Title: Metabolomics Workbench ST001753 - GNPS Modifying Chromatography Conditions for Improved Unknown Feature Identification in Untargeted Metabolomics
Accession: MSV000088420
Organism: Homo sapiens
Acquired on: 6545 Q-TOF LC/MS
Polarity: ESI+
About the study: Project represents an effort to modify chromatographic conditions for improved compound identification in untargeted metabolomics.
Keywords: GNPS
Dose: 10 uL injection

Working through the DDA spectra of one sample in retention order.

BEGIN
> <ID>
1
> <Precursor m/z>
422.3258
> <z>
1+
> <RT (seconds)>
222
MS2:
422.327|100.0 C25H44NO4+ (precursor)
85.028|81.4 C4H5O2+
55.055|39.0 C4H7+
95.086|35.3 C7H11+
109.101|23.1 C8H13+
81.070|21.4 C6H9+
69.069|20.4 C5H9+
226.114|14.2
41.039|13.1 C3H5+
159.115|11.1
114.067|9.0
348.257|8.6
211.208|5.9
60.080|5.1 C3H10N+
119.085|4.6 C9H11+
289.239|4.5 C16H33O4+ (loss of C9H11N)
55.077|2.9
123.115|2.1
END
Composition C25H44NO4+; not identified further.

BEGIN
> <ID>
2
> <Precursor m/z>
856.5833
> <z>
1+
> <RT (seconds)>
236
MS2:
856.581|100.0 C50H83NO8P+ (precursor)
184.074|99.9
797.513|16.4 C47H74O8P+ (loss of C3H9N)
743.575|7.1 C46H80O5P+ (loss of C4H3NO3)
185.074|4.8
518.763|4.2
798.609|3.6
93.069|3.6
842.536|3.4
799.309|3.2
744.574|2.7
838.481|2.6
END
C50H83NO8P+; most likely C50H82NO8P as [M+H]+. No structure assigned.

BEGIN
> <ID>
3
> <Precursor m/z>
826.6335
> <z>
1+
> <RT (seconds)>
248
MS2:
184.073|100.0
808.585|49.0
809.583|10.3
228.079|7.9
782.567|7.2 C44H81NO8P+ (loss of C3H8)
769.553|5.0
767.464|4.6
524.359|4.5
86.098|3.2
185.081|3.1
783.568|3.1
711.552|3.1
246.788|3.0
290.118|2.9
98.985|2.8
768.552|2.7
809.216|2.4
END
Composition C47H89NO8P+; not identified further.

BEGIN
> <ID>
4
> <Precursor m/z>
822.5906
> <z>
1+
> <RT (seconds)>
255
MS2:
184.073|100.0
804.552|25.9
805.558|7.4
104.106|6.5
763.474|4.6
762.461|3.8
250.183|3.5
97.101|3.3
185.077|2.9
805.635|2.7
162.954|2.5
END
Unknown.

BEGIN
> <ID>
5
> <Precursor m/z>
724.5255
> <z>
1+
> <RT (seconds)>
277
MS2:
361.274|100.0 C23H37O3+
724.536|52.2
364.255|43.7
163.152|21.4
57.033|20.2 C3H5O+
362.280|19.9 C19H41NO3P+
44.050|18.3 C2H6N+
388.260|12.9
184.075|12.3
337.277|11.2 C24H35N+•
583.514|11.0
272.248|10.8
203.174|9.5
360.255|9.2 C22H34NO3+
269.221|8.0
484.280|6.8 C25H43NO6P+
666.489|6.1 C38H69NO6P+ (loss of C3H6O)
104.106|5.8 C5H14NO+
279.267|5.6 C19H35O+
109.101|5.0 C8H13+
287.234|4.7
201.125|4.6
666.464|4.5
665.467|4.2
644.507|4.1
706.550|4.1
163.178|3.5
365.151|3.2
END
Composition C41H75NO7P+; not identified further.

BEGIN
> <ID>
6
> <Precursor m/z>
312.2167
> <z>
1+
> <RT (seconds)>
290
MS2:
85.029|100.0 C4H5O2+
109.101|27.1 C8H13+
312.216|20.8 C17H30NO4+ (precursor)
253.142|15.0 C14H21O4+ (loss of C3H9N)
123.115|14.6
151.108|11.0
60.082|9.4 C3H10N+
144.102|8.8 C7H14NO2+ (loss of C10H16O2)
81.070|7.9 C6H9+
199.181|7.4
85.064|7.0 C5H9O+
150.057|6.9
61.083|5.6
83.085|5.2 C6H11+
295.127|5.1
191.145|4.8
154.051|4.0
259.104|3.9
232.100|3.8
184.076|3.8
114.090|3.6
210.112|3.4
109.063|3.3
107.086|3.1
122.066|2.9
116.066|2.8
181.086|2.5
END
[M+H]+ of CAR 10:2, C17H29NO4 (rule-based lipid annotation).

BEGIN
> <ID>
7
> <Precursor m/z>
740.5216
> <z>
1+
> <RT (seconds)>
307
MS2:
599.503|100.0 C39H67O4+ (loss of C2H8NO4P)
600.504|26.7
86.095|15.2
740.519|9.3 C41H75NO8P+ (precursor)
682.466|9.2
111.078|6.8
314.282|6.1
681.433|5.7
83.085|4.6 C6H11+
454.285|4.4
282.270|4.2
681.466|4.2
455.381|3.9
219.208|3.3
378.268|2.7
522.247|2.7
640.898|2.3
123.113|2.2
680.488|2.1
600.032|2.0
END
PE 36:4, C41H74NO8P, [M+H]+; phosphatidylethanolamine by its class-specific fragments.

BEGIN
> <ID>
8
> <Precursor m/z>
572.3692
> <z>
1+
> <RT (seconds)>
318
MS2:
572.368|100.0 C30H55NO7P+ (precursor)
184.073|85.0
104.107|69.1 C5H14NO+
497.344|13.0
89.059|10.3
120.088|9.8
115.063|8.9
282.273|8.5
186.076|8.1
45.044|7.3
554.356|7.2 C30H53NO6P+ (loss of H2O)
86.098|7.0 C5H12N+
105.109|6.8
137.054|5.2
87.095|4.8
283.169|4.4 C19H23O2+
479.330|4.2 C28H48O4P+ (loss of C2H7NO3)
420.242|3.6
178.118|3.2
185.077|3.0
133.084|2.9
415.245|1.9
113.054|1.9
182.973|1.8
260.100|1.8
371.217|1.8
END
Level 3: LPC 22:4 | C30H54NO7P | [M+H]+.
